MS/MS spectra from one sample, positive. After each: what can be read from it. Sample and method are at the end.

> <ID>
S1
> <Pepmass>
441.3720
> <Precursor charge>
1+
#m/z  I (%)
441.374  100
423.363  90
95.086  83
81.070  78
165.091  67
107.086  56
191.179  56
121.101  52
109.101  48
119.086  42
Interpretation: The ion is C30H49O2+. Likely class: Prenol lipids. Collision energy 27.5.
Peak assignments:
- 81.070 C6H9+
- 95.086 C7H11+
- 107.086 C8H11+
- 109.101 C8H13+
- 119.086 C9H11+
- 121.101 C9H13+
- 165.091 C10H13O2+
- 191.179 C14H23+
- 423.363 C30H47O+ loss of H2O
- 441.374 C30H49O2+ precursor

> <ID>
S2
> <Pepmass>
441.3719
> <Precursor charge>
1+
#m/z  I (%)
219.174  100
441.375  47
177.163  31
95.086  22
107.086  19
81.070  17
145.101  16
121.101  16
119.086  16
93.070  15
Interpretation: The ion is C30H49O2+. Likely class: Prenol lipids. Collision energy 27.5.
Peak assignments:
- 81.070 C6H9+
- 93.070 C7H9+
- 95.086 C7H11+
- 107.086 C8H11+
- 119.086 C9H11+
- 121.101 C9H13+
- 145.101 C11H13+
- 177.163 C13H21+
- 219.174 C15H23O+
- 441.375 C30H49O2+ precursor

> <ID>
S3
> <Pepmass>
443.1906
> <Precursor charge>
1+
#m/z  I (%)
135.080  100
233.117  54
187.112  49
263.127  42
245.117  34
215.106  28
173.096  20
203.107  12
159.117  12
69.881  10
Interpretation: Ion C21H31O10+, likely [M+H]+ of C21H30O10; structure open. Likely class: Prenol lipids. Collision energy 27.5.
Ranked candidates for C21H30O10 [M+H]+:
- 0.09 CC(C=CC1(O)C(C)=CC(=O)CC1(C)COC1OC(CO)C(O)C(O)C1O)=CC(=O)O
- 0.08 CC(C=CC1(O)C(COC2OC(CO)C(O)C(O)C2O)=CC(=O)CC1(C)C)=CC(=O)O
- 0.83 not listed
Peak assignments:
- 135.080 C9H11O+
- 159.117 C12H15+
- 173.096 C12H13O+
- 187.112 C13H15O+
- 203.107 C13H15O2+
- 215.106 C14H15O2+
- 233.117 C14H17O3+
- 245.117 C15H17O3+
- 263.127 C15H19O4+

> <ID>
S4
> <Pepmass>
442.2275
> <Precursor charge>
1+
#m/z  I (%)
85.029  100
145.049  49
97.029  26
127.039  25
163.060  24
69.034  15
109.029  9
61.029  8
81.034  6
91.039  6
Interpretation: Ion C18H36NO11+, likely [M+NH4]+ of C18H32O11; structure open. Likely class: Fatty Acyls. Collision energy 27.5.
Peak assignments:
- 61.029 C2H5O2+
- 69.034 C4H5O+
- 81.034 C5H5O+
- 85.029 C4H5O2+
- 91.039 C3H7O3+
- 97.029 C5H5O2+
- 109.029 C6H5O2+
- 127.039 C6H7O3+
- 145.049 C6H9O4+
- 163.060 C6H11O5+

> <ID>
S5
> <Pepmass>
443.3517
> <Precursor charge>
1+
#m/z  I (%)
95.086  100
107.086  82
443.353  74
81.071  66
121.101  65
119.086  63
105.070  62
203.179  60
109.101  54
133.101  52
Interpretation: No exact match. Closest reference: Panaxatriol, CC1(C)CCCC(C)(C2CCC3(C)C2C(O)CC2C4(C)CCC(O)C(C)(C)C4C(O)CC23C)O1 ([M+H-H2O]+ 459.3833), shifted by -16.0313 (-CH4). Ion formula C29H47O3+. Treat the relationship as a lead only. Collision energy 27.5.
Peak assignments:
- 81.071 C6H9+
- 95.086 C7H11+
- 105.070 C8H9+
- 107.086 C8H11+
- 109.101 C8H13+
- 119.086 C9H11+
- 121.101 C9H13+
- 133.101 C10H13+
- 203.179 C15H23+
- 443.353 C29H47O3+ precursor

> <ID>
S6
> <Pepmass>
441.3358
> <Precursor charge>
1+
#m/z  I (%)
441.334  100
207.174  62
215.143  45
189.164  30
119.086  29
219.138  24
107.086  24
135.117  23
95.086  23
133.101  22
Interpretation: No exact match. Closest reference: 3-Hydroxy-11-ursen-28,13-olide, CC1CCC23CCC4(C)C5(C)CCC6C(C)(C)C(O)CCC6(C)C5C=CC4(OC2=O)C3C1C ([M+H]+ 455.3520), shifted by -14.0157 (-CH2). Ion C29H45O3+, neutral C29H44O3. Likely change: one CH2 fewer (demethylated form or lower homolog). The formula is firmer than the structure. Collision energy 27.5.
Peak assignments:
- 95.086 C7H11+
- 107.086 C8H11+
- 119.086 C9H11+
- 133.101 C10H13+
- 135.117 C10H15+
- 189.164 C14H21+
- 207.174 C14H23O+
- 215.143 C15H19O+
- 441.334 C29H45O3+ precursor

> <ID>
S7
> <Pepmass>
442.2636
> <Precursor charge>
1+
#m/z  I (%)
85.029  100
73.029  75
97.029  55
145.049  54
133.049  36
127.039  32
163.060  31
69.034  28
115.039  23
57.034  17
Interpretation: C19H36O10, seen as [M+NH4]+. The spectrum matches 2-octoxy-6-[[(2S,3R,4S,5R)-3,4,5-trihydroxyoxan-2-yl]oxymethyl]oxane-3,4,5-triol, CCCCCCCCOC1OC(COC2OCC(O)C(O)C2O)C(O)C(O)C1O (MSI level 2). Regioisomers cannot be ruled out by MS2. Belongs to Lipids and lipid-like molecules / Fatty Acyls. Collision energy 27.5.
Peak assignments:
- 57.034 C3H5O+
- 69.034 C4H5O+
- 73.029 C3H5O2+
- 85.029 C4H5O2+
- 97.029 C5H5O2+
- 115.039 C5H7O3+
- 127.039 C6H7O3+
- 133.049 C5H9O4+
- 145.049 C6H9O4+
- 163.060 C6H11O5+

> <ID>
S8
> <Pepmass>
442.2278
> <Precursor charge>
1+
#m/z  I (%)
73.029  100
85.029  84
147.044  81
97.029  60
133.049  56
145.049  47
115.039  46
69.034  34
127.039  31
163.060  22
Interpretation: Ion C18H36NO11+, likely [M+NH4]+ of C18H32O11; structure open. Likely class: Fatty Acyls. Collision energy 27.5.
Peak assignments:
- 69.034 C4H5O+
- 73.029 C3H5O2+
- 85.029 C4H5O2+
- 97.029 C5H5O2+
- 115.039 C5H7O3+
- 127.039 C6H7O3+
- 133.049 C5H9O4+
- 145.049 C6H9O4+
- 147.044 C9H7O2+
- 163.060 C6H11O5+

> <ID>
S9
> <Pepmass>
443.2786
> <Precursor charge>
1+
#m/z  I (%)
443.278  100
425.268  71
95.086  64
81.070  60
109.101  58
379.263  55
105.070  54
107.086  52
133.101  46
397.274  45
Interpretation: Precursor ion composition C27H39O5+; no structure assigned. Collision energy 27.5.
Peak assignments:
- 81.070 C6H9+
- 95.086 C7H11+
- 105.070 C8H9+
- 107.086 C8H11+
- 109.101 C8H13+
- 133.101 C10H13+
- 379.263 C26H35O2+ loss of CH2O2 + H2O
- 397.274 C26H37O3+ loss of CH2O2
- 425.268 C27H37O4+ loss of H2O
- 443.278 C27H39O5+ precursor

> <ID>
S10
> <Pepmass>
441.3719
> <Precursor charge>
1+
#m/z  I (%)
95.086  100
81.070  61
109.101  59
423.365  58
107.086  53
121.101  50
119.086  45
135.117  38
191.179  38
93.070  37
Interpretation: Neutral formula C30H52O4 ([M+H-2H2O]+); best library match Protopanaxatriol, SMILES CC(C)=CCCC(C)(O)C1CCC2(C)C1C(O)CC1C3(C)CCC(O)C(C)(C)C3C(O)CC12C. Belongs to Lipids and lipid-like molecules > Prenol lipids. Collision energy 27.5.
Peak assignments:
- 81.070 C6H9+
- 93.070 C7H9+
- 95.086 C7H11+
- 107.086 C8H11+
- 109.101 C8H13+
- 119.086 C9H11+
- 121.101 C9H13+
- 135.117 C10H15+
- 191.179 C14H23+

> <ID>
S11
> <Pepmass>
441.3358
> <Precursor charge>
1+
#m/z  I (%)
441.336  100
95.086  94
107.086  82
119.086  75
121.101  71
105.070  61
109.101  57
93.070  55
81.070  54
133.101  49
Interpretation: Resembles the [M+H-H2O]+ spectrum of Asiatic Acid (CC1CCC2(C(=O)O)CCC3(C)C(=CCC4C5(C)CC(O)C(O)C(C)(CO)C5CCC43C)C2C1C, m/z 471.3469); the precursor differs by -CH2O. That gives C29H45O3+. The formula is firmer than the structure. Collision energy 27.5.
Peak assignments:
- 81.070 C6H9+
- 93.070 C7H9+
- 95.086 C7H11+
- 105.070 C8H9+
- 107.086 C8H11+
- 109.101 C8H13+
- 119.086 C9H11+
- 121.101 C9H13+
- 133.101 C10H13+
- 441.336 C29H45O3+ precursor

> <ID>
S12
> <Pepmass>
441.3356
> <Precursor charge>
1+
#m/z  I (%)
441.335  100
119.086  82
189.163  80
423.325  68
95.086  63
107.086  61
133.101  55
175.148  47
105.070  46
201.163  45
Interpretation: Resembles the [M+H-H2O]+ spectrum of Asiatic Acid (CC1CCC2(C(=O)O)CCC3(C)C(=CCC4C5(C)CC(O)C(O)C(C)(CO)C5CCC43C)C2C1C, m/z 471.3469); the precursor differs by -CH2O. Ion formula C29H45O3+. Treat the relationship as a lead only. Collision energy 27.5.
Peak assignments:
- 95.086 C7H11+
- 105.070 C8H9+
- 107.086 C8H11+
- 119.086 C9H11+
- 133.101 C10H13+
- 175.148 C13H19+
- 189.163 C14H21+
- 201.163 C15H21+
- 423.325 C29H43O2+ loss of H2O
- 441.335 C29H45O3+ precursor

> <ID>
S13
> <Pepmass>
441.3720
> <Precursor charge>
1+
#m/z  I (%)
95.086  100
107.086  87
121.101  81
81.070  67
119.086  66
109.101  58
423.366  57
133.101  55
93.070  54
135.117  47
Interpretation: Neutral formula C30H52O4 ([M+H-2H2O]+); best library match Protopanaxatriol, SMILES CC(C)=CCCC(C)(O)C1CCC2(C)C1C(O)CC1C3(C)CCC(O)C(C)(C)C3C(O)CC12C. (Lipids and lipid-like molecules / Prenol lipids). Collision energy 27.5.
Peak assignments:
- 81.070 C6H9+
- 93.070 C7H9+
- 95.086 C7H11+
- 107.086 C8H11+
- 109.101 C8H13+
- 119.086 C9H11+
- 121.101 C9H13+
- 133.101 C10H13+
- 135.117 C10H15+

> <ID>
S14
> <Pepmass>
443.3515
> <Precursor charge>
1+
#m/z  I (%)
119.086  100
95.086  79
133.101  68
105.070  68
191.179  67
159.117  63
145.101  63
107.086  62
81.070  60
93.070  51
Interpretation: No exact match. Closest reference: Asiatic Acid, CC1CCC2(C(=O)O)CCC3(C)C(=CCC4C5(C)CC(O)C(O)C(C)(CO)C5CCC43C)C2C1C ([M+H-H2O]+ 471.3469), shifted by -27.9949 (-CO). That gives C29H47O3+. The link is tentative. Collision energy 27.5.
Peak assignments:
- 81.070 C6H9+
- 93.070 C7H9+
- 95.086 C7H11+
- 105.070 C8H9+
- 107.086 C8H11+
- 119.086 C9H11+
- 133.101 C10H13+
- 145.101 C11H13+
- 159.117 C12H15+
- 191.179 C14H23+

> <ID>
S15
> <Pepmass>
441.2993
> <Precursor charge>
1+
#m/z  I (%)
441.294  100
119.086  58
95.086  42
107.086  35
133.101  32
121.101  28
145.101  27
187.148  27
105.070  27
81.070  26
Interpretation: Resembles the [M+H-H2O]+ spectrum of Asiatic Acid (CC1CCC2(C(=O)O)CCC3(C)C(=CCC4C5(C)CC(O)C(O)C(C)(CO)C5CCC43C)C2C1C, m/z 471.3469); the precursor differs by -C2H6. That gives C28H41O4+. The scaffold is a hypothesis. Collision energy 27.5.
Peak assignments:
- 81.070 C6H9+
- 95.086 C7H11+
- 105.070 C8H9+
- 107.086 C8H11+
- 119.086 C9H11+
- 121.101 C9H13+
- 133.101 C10H13+
- 145.101 C11H13+
- 187.148 C14H19+

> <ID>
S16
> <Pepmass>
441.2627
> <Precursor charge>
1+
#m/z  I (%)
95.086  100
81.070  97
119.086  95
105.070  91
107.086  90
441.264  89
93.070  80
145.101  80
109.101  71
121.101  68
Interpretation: The ion is C27H37O5+. Collision energy 27.5.
Peak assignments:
- 81.070 C6H9+
- 93.070 C7H9+
- 95.086 C7H11+
- 105.070 C8H9+
- 107.086 C8H11+
- 109.101 C8H13+
- 119.086 C9H11+
- 121.101 C9H13+
- 145.101 C11H13+
- 441.264 C27H37O5+ precursor

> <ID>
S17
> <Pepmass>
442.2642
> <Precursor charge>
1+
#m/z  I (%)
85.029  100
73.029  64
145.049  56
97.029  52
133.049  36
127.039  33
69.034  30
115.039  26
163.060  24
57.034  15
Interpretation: 2-octoxy-6-[[(2S,3R,4S,5R)-3,4,5-trihydroxyoxan-2-yl]oxymethyl]oxane-3,4,5-triol, C19H36O10, [M+NH4]+, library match (level 2). SMILES CCCCCCCCOC1OC(COC2OCC(O)C(O)C2O)C(O)C(O)C1O No standard was run, so an isomer is possible. Class: Lipids and lipid-like molecules / Fatty Acyls. Collision energy 27.5.
Peak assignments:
- 57.034 C3H5O+
- 69.034 C4H5O+
- 73.029 C3H5O2+
- 85.029 C4H5O2+
- 97.029 C5H5O2+
- 115.039 C5H7O3+
- 127.039 C6H7O3+
- 133.049 C5H9O4+
- 145.049 C6H9O4+
- 163.060 C6H11O5+

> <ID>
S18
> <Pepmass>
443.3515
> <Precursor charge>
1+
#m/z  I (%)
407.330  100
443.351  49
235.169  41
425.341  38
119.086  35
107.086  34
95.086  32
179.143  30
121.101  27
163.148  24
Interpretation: Level 3: related to the [M+H-2H2O]+ ion of Protopanaxatriol, CC(C)=CCCC(C)(O)C1CCC2(C)C1C(O)CC1C3(C)CCC(O)C(C)(C)C3C(O)CC12C, with +O -CH2 (+1.9793 Da). Ion formula C29H47O3+. Treat the relationship as a lead only. Collision energy 27.5.
Peak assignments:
- 95.086 C7H11+
- 107.086 C8H11+
- 119.086 C9H11+
- 121.101 C9H13+
- 163.148 C12H19+
- 179.143 C12H19O+
- 407.330 C29H43O+ loss of 2 H2O
- 425.341 C29H45O2+ loss of H2O
- 443.351 C29H47O3+ precursor

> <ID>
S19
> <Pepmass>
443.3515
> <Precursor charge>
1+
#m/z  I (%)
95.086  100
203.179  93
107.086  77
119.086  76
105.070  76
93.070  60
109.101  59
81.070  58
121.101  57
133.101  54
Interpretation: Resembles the [M+H-2H2O]+ spectrum of Protopanaxatriol (CC(C)=CCCC(C)(O)C1CCC2(C)C1C(O)CC1C3(C)CCC(O)C(C)(C)C3C(O)CC12C, m/z 441.3727); the precursor differs by +O -CH2. That gives C29H47O3+. Treat the relationship as a lead only. Collision energy 27.5.
Peak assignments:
- 81.070 C6H9+
- 93.070 C7H9+
- 95.086 C7H11+
- 105.070 C8H9+
- 107.086 C8H11+
- 109.101 C8H13+
- 119.086 C9H11+
- 121.101 C9H13+
- 133.101 C10H13+
- 203.179 C15H23+

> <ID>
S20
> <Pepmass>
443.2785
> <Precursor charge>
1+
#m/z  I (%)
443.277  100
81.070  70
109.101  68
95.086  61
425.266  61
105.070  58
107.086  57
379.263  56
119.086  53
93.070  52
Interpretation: Precursor ion composition C27H39O5+; no structure assigned. Collision energy 27.5.
Peak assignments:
- 81.070 C6H9+
- 93.070 C7H9+
- 95.086 C7H11+
- 105.070 C8H9+
- 107.086 C8H11+
- 109.101 C8H13+
- 119.086 C9H11+
- 379.263 C26H35O2+ loss of CH2O2 + H2O
- 443.277 C27H39O5+ precursor
